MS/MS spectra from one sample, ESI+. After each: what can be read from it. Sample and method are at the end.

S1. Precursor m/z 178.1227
strong (>30%): 91.054 [C7H7+ (loss of C4H9NO)] 119.049 [C8H7O+ (loss of C3H9N)] 178.123 [precursor]
medium (5-30%): 129.031 150.055
weak (<5%): 98.013 107.018 120.026 125.961 138.036
Ion formula C11H16NO+; adduct and structure open. (p = 1.00). Eluted at 158 s.
Possible structures for C11H16NO [M]+ (probability): [(E)-2-(4-hydroxyphenyl)ethenyl]-trimethylazanium, C[N+](C)(C)C=Cc1ccc(O)cc1: 12% | trimethyl(phenacyl)azanium, C[N+](C)(C)CC(=O)c1ccccc1: 10% | trimethyl-(4-methylbenzoyl)azanium, Cc1ccc(C(=O)[N+](C)(C)C)cc1: 6% | (2-formylphenyl)methyl-trimethylazanium, C[N+](C)(C)Cc1ccccc1C=O: 5% | none of these: 67%

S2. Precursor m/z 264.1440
strong (>30%): 200.128 [C10H18NO3+ (loss of CH2O2 + H2O)] 228.123 [C11H18NO4+ (loss of 2 H2O)] 246.134 [C11H20NO5+ (loss of H2O)]
medium (5-30%): 86.097 [C5H12N+] 87.032 88.039 [C3H6NO2+] 98.096 [C6H12N+] 99.044 [C5H7O2+] 108.044 126.055 [C6H8NO2+] 128.107 [C7H14NO+] 131.058 154.050 164.107 [C10H14NO+] 182.118 [C10H16NO2+ (loss of CH6O4)] 190.071 [C7H12NO5+ (loss of C4H10O)] 210.113 [C11H16NO3+ (loss of 3 H2O)] 218.139 [C10H20NO4+ (loss of CH2O2)]
weak (<5%): 84.044 [C4H6NO+] 85.028 [C4H5O2+] 132.102 [C6H14NO2+] 144.066 [C6H10NO3+]
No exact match. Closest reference: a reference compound, CC(C)CC(NC(C=O)C(O)C(O)C(O)CO)C(=O)O ([M+H]+ 294.1547), shifted by -30.0106 (-CH2O). Ion C11H22NO6+, neutral C11H21NO6. Treat the relationship as a lead only. Eluted at 159 s.

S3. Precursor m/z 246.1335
strong (>30%): 182.118 [C10H16NO2+ (loss of CH2O2 + H2O)] 200.128 [C10H18NO3+ (loss of CH2O2)] 228.123 [C11H18NO4+ (loss of H2O)] 246.134 [precursor]
medium (5-30%): 84.045 [C4H6NO+] 85.029 [C4H5O2+] 86.060 [C4H8NO+] 86.097 [C5H12N+] 87.032 88.039 [C3H6NO2+] 97.028 [C5H5O2+] 98.096 [C6H12N+] 99.044 [C5H7O2+] 108.044 [C6H6NO+] 114.055 [C5H8NO2+] 126.055 [C6H8NO2+] 131.058 154.050 164.107 [C10H14NO+ (loss of CH6O4)] 182.082 [C9H12NO3+ (loss of C2H8O2)] 190.071 [C7H12NO5+ (loss of C4H8)] 210.113 [C11H16NO3+ (loss of 2 H2O)] 218.139 [C10H20NO4+ (loss of CO)]
weak (<5%): 81.034 [C5H5O+] 84.081 128.107 [C7H14NO+] 144.066 [C6H10NO3+] 200.093
Ion formula C11H20NO5+; adduct and structure open. Likely class: Carboxylic acids and derivatives. (p = 1.00). Eluted at 160 s.

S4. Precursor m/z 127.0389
strong (>30%): 81.034 [C5H5O+ (loss of CH2O2)] 109.028 [C6H5O2+ (loss of H2O)] 127.039 [precursor]
medium (5-30%): 71.049 [C4H7O+ (loss of C2O2)] 99.044 [C5H7O2+ (loss of CO)]
weak (<5%): 83.013 [C4H3O2+ (loss of C2H4O)] 83.049 84.045 85.029 [C4H5O2+ (loss of C2H2O)] 85.048 97.029 97.048 110.024
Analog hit: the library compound | Cc1cc(O)c(C)o1 | [M+H]+ | delta +13.9793 | +O -H2. Formula C6H6O3, [M+H]+. Treat the relationship as a lead only. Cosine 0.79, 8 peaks. Eluted at 165 s.

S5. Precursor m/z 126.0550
strong (>30%): 84.045 [C4H6NO+ (loss of C2H2O)] 96.044 [C5H6NO+ (loss of CH2O)]
medium (5-30%): 80.050 [C5H6N+ (loss of CH2O2)] 81.034 [C5H5O+ (loss of CH3NO)] 84.960 98.060 [C5H8NO+ (loss of CO)] 102.970 108.044 [C6H6NO+ (loss of H2O)] 109.028 [C6H5O2+ (loss of NH3)] 120.981 126.055 [precursor]
weak (<5%): 70.065
Ion formula C6H8NO2+; adduct and structure open. Possibly formed in the source. (p = 1.00). Eluted at 169 s.

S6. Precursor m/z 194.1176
strong (>30%): 135.044 [C8H7O2+ (loss of C3H9N)] 194.117 [precursor]
medium (5-30%): 107.049 [C7H7O+ (loss of C4H9NO)] 148.062
weak (<5%): 148.076 [C9H10NO+ (loss of C2H6O)]
Ion formula C11H16NO2+; adduct and structure open. (p = 0.99). Eluted at 175 s.

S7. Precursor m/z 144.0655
strong (>30%): 98.060 [C5H8NO+ (loss of CH2O2)] 99.044 [C5H7O2+ (loss of CH3NO)] 116.972 144.066 [precursor]
medium (5-30%): 70.029 [C3H4NO+ (loss of C3H6O2)] 70.065 [C4H8N+ (loss of C2H2O3)] 71.049 [C4H7O+ (loss of C2H3NO2)] 72.045 [C3H6NO+ (loss of C3H4O2)] 74.060 [C3H8NO+ (loss of C3H2O2)] 81.034 [C5H5O+ (loss of CH5NO2)] 83.049 [C5H7O+ (loss of CH3NO2)] 84.045 [C4H6NO+ (loss of C2H4O2)] 84.081 84.960 85.029 [C4H5O2+ (loss of C2H5NO)] 88.076 [C4H10NO+ (loss of C2O2)] 96.044 [C5H6NO+ (loss of CH4O2)] 97.029 [C5H5O2+ (loss of CH5NO)] 98.024 [C4H4NO2+ (loss of C2H6O)] 98.097 101.023 [C4H5O3+ (loss of C2H5N)] 102.055 [C4H8NO2+ (loss of C2H2O)] 109.028 [C6H5O2+ (loss of H2O + NH3)] 116.985 126.055 [C6H8NO2+ (loss of H2O)] 134.996
weak (<5%): 83.013 [C4H3O2+ (loss of C2H7NO)] 127.039 [C6H7O3+ (loss of NH3)]
Ion formula C6H10NO3+; adduct and structure open. Possibly formed in the source. (p = 0.98). Eluted at 177 s.

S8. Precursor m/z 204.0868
strong (>30%): 84.045 [C4H6NO+] 126.055 [C6H8NO2+ (loss of C2H6O3)] 138.055 [C7H8NO2+ (loss of CH6O3)] 144.066 [C6H10NO3+ (loss of C2H4O2)]
medium (5-30%): 85.028 [C4H5O2+] 96.044 [C5H6NO+] 97.028 [C5H5O2+] 98.060 [C5H8NO+] 114.055 [C5H8NO2+ (loss of C3H6O3)] 115.021 158.012 168.066 [C8H10NO3+ (loss of 2 H2O)] 186.076 [C8H12NO4+ (loss of H2O)] 204.086 [precursor]
weak (<5%): 80.050 [C5H6N+] 81.034 [C5H5O+] 86.096 109.029 [C6H5O2+ (loss of C2H9NO3)] 127.039 [C6H7O3+ (loss of C2H7NO2)] 133.105 181.011
Neutral formula C8H15NO6 ([M+H-H2O]+); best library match N-acetylglucosamine, SMILES C1(O)OC(CO)C(O)C(O)C1N=C(C)O. Could also be N-Acetyl-D-Mannosamine (CC(=O)NC(C=O)C(O)C(O)C(O)CO). (Organic oxygen compounds > Organooxygen compounds). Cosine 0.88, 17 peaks. Eluted at 190 s.

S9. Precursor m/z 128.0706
strong (>30%): 82.065 [C5H8N+ (loss of CH2O2)] 86.060 [C4H8NO+ (loss of C2H2O)] 128.071 [precursor]
medium (5-30%): 80.050 [C5H6N+ (loss of CH4O2)] 83.049 [C5H7O+ (loss of CH3NO)] 84.045 [C4H6NO+ (loss of C2H4O)] 100.024 100.076 [C5H10NO+ (loss of CO)] 105.003 110.032 110.060 [C6H8NO+ (loss of H2O)] 118.035 123.014
weak (<5%): 82.037 86.993 111.044 [C6H7O2+ (loss of NH3)] 116.972 123.966
Ion formula C6H10NO2+; adduct and structure open. (p = 0.99). Eluted at 194 s.

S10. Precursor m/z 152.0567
strong (>30%): 152.057 [precursor]
medium (5-30%): 110.035 [C4H4N3O+ (loss of CH2N2)] 135.030 [C5H3N4O+ (loss of NH3)]
weak (<5%): 109.051 [C4H5N4+ (loss of HNCO)] 128.045 134.046 [C5H4N5+ (loss of H2O)] 136.014
[M+H]+ of guanine (C5H5N5O); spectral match. c12[nH]cnc1[nH]c(N)nc2=O. (Organoheterocyclic compounds > Imidazopyrimidines). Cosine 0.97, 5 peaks. Eluted at 217 s.

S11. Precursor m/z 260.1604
strong (>30%): 83.061 [C4H7N2+] 84.045 [C4H6NO+] 86.097 [C5H12N+] 88.039 [C3H6NO2+] 98.984 132.102 [C6H14NO2+] 197.129 [C10H17N2O2+ (loss of CH5NO2)] 242.150 [C11H20N3O3+ (loss of H2O)] 243.134 [C11H19N2O4+ (loss of NH3)]
medium (5-30%): 101.071 [C4H9N2O+] 106.050 [C3H8NO3+] 129.066 [C5H9N2O2+] 173.021 196.145 [C10H18N3O+ (loss of CH2O2 + H2O)]
weak (<5%): 141.066 [C6H9N2O2+] 225.123
Likely formula C11H21N3O4 ([M+H]+, ion C11H22N3O4+). Likely class: Carboxylic acids and derivatives. (p = 0.96). Eluted at 218 s.
Possible structures for C11H21N3O4 [M+H]+ (probability): Gln-Ile, CCC(C)C(NC(=O)C(N)CCC(N)=O)C(=O)O: 10% | Gln-Leu, CC(C)CC(NC(=O)C(N)CCC(N)=O)C(=O)O: 6% | none of these: 84%

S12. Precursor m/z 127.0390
strong (>30%): 81.034 [C5H5O+ (loss of CH2O2)] 109.029 [C6H5O2+ (loss of H2O)] 127.039 [precursor]
medium (5-30%): 71.049 [C4H7O+ (loss of C2O2)] 99.044 [C5H7O2+ (loss of CO)]
weak (<5%): 83.013 [C4H3O2+ (loss of C2H4O)] 83.049 84.045 85.028 [C4H5O2+ (loss of C2H2O)] 110.024 116.973
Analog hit: a known compound | Cc1cc(O)c(C)o1 | [M+H]+ | delta +13.9793 | +O -H2. Ion C6H7O3+, neutral C6H6O3. Reads as CH2 oxidized to a carbonyl. The link is tentative. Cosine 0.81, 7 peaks. Eluted at 219 s.

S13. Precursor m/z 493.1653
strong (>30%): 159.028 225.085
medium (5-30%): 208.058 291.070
Not annotated. Eluted at 224 s.

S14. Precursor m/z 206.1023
strong (>30%): 90.055 [C3H8NO2+] 98.024 [C4H4NO2+] 116.034 [C4H6NO3+ (loss of C4H10O2)] 128.071 [C6H10NO2+ (loss of C2H6O3)] 170.081 [C8H12NO3+ (loss of 2 H2O)] 188.092 [C8H14NO4+ (loss of H2O)]
medium (5-30%): 70.029 [C3H4NO+] 71.049 [C4H7O+] 72.045 [C3H6NO+] 72.081 [C4H10N+] 73.029 [C3H5O2+] 73.065 [C4H9O+] 74.024 [C2H4NO2+] 81.034 [C5H5O+] 99.044 [C5H7O2+] 110.060 [C6H8NO+ (loss of C2H8O4)] 116.070 [C5H10NO2+ (loss of C3H6O3)] 142.086 [C7H12NO2+ (loss of CH2O2 + H2O)] 152.071 [C8H10NO2+ (loss of 3 H2O)] 160.097 [C7H14NO3+ (loss of CH2O2)] 183.007 206.102 [precursor]
weak (<5%): 84.044 128.034 [C5H6NO3+ (loss of C3H10O2)] 146.081 [C6H12NO3+ (loss of C2H4O2)] 173.022 177.956 184.986
Likely formula C8H15NO5 ([M+H]+, ion C8H16NO5+). Likely class: Carboxylic acids and derivatives. (p = 0.95). Eluted at 231 s.
Possible structures for C8H15NO5 [M+H]+ (probability): 3-[(2,3-dihydroxy-3-methylbutanoyl)amino]propanoic acid, CC(C)(O)C(O)C(=O)NCCC(=O)O: 6% | 3-[(2,4-dihydroxy-3-methylbutanoyl)amino]propanoic acid, CC(CO)C(O)C(=O)NCCC(=O)O: 5% | none of these: 89%

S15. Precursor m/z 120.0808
strong (>30%): 103.054 [C8H7+ (loss of NH3)] 120.081 [precursor]
medium (5-30%): 93.070 [C7H9+ (loss of HCN)]
weak (<5%): 91.054 [C7H7+ (loss of CH3N)] 95.049
Ion formula C8H10N+; adduct and structure open. Possibly formed in the source. (p = 1.00). Eluted at 235 s.

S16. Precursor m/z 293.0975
strong (>30%): 132.066 [C5H10NO3+] 160.061 [C6H10NO4+ (*CCN(CC(=O)O)CC(=O)O)]
medium (5-30%): 74.060 [C3H8NO+] 86.060 [C4H8NO+] 88.039 [C3H6NO2+] 102.055 [C4H8NO2+] 114.055 [C5H8NO2+] 293.097 [precursor]
Neutral formula C10H16N2O8 ([M+H]+); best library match EDTA, SMILES O=C(O)CN(CCN(CC(=O)O)CC(=O)O)CC(=O)O. Class: Carboxylic acids and derivatives. Eluted at 250 s.

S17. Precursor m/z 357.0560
strong (>30%): 176.993 [C3H7NaO5P+] 357.056 [precursor]
medium (5-30%): 195.003 [C3H9NaO6P+] 203.053 [C6H12NaO6+] 265.008 [C6H11NaO8P+ (loss of C3H8O3)] 283.019 [C6H13NaO9P+ (loss of C3H6O2)]
weak (<5%): 115.037 [C3H8NaO3+] 276.898 338.856
Likely formula C9H19O11P ([M+Na]+, ion C9H19NaO11P+). (p = 0.99). Eluted at 254 s.
Possible structures for C9H19O11P [M+Na]+ (probability): Glycerylphosphoinositol, O=P(O)(OCC(O)CO)OC1C(O)C(O)C(O)C(O)C1O: 40% | O=P(O)(OC(CO)CO)OC1C(O)C(O)C(O)C(O)C1O (in silico): 5% | O=P(O)(OCC(O)CO)OC1OC(CO)C(O)C(O)C1O: 4% | none of these: 51%

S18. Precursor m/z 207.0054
strong (>30%): 81.034 [C5H5O+] 109.028 [C6H5O2+ (loss of H3PO4)]
medium (5-30%): 98.984 [H4O4P+] 99.044 [C5H7O2+] 127.039 [C6H7O3+ (loss of HPO3)] 207.006 [precursor]
Ion formula C6H8O6P+; adduct and structure open. (p = 1.00). Eluted at 263 s.

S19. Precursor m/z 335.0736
strong (>30%): 98.984 [H4O4P+]
medium (5-30%): 81.034 [C5H5O+] 109.028 [C6H5O2+] 130.050 171.011 173.021 [C3H10O6P+] 261.037 [C6H14O9P+ (loss of C3H6O2)] 335.073 [precursor]
weak (<5%): 116.995 127.039 163.060 [C6H11O5+]
Likely formula C9H19O11P ([M+H]+, ion C9H20O11P+). Likely class: Glycerophospholipids. (p = 0.99). Eluted at 264 s.
Possible structures for C9H19O11P [M+H]+ (probability): Glycerylphosphoinositol, O=P(O)(OCC(O)CO)OC1C(O)C(O)C(O)C(O)C1O: 39% | O=P(O)(OCC(O)CO)OC1OC(CO)C(O)C(O)C1O: 4% | O=P(O)(OC(CO)CO)OC1C(O)C(O)C(O)C(O)C1O (in silico): 3% | none of these: 54%

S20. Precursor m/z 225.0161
strong (>30%): 127.039 [C6H7O3+ (loss of H3PO4)]
medium (5-30%): 81.034 [C5H5O+] 98.984 99.044 [C5H7O2+] 109.029 [C6H5O2+]
weak (<5%): 93.070
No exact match. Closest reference: Glucosamine 6-phosphate, NC1C(O)OC(COP(=O)(O)O)C(O)C1O ([M+H-2H2O]+ 224.0319), shifted by +0.9840 (+O -HN). That gives C6H10O7P+. The link is tentative. Eluted at 264 s.

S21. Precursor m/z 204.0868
strong (>30%): 84.045 [C4H6NO+] 86.060 [C4H8NO+] 126.055 [C6H8NO2+ (loss of C2H6O3)] 140.071 [C7H10NO2+ (loss of CH2O2 + H2O)] 168.066 [C8H10NO3+ (loss of 2 H2O)]
medium (5-30%): 87.044 [C4H7O2+] 96.044 [C5H6NO+] 98.060 [C5H8NO+] 101.023 [C4H5O3+] 138.055 [C7H8NO2+ (loss of CH6O3)] 144.066 [C6H10NO3+ (loss of C2H4O2)] 186.076 [C8H12NO4+ (loss of H2O)] 204.087 [precursor]
weak (<5%): 97.028 [C5H5O2+] 100.039 [C4H6NO2+] 112.039
Ion formula C8H14NO5+; adduct and structure open. (p = 1.00). Eluted at 267 s.

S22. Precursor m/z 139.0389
strong (>30%): 111.044 [C6H7O2+ (loss of CO)] 139.039 [precursor]
medium (5-30%): 83.049 [C5H7O+ (loss of C2O2)] 115.970 116.966 121.028 [C7H5O2+ (loss of H2O)]
weak (<5%): 97.028 110.036
Ion formula C7H7O3+; adduct and structure open. (p = 1.00). Eluted at 276 s.

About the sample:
Organism: Ampelomyces
Acquired on: Q Exactive
Study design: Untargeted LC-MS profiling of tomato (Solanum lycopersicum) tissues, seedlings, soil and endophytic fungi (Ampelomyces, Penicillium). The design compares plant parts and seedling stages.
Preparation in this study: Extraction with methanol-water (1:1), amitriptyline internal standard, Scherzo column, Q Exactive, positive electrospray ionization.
Extract: methanol-water (1:1)
Time: 1 month
Material: fungal Mycelia
Method: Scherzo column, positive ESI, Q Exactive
Dataset: Tomato Endophyte Positive Mode
MassIVE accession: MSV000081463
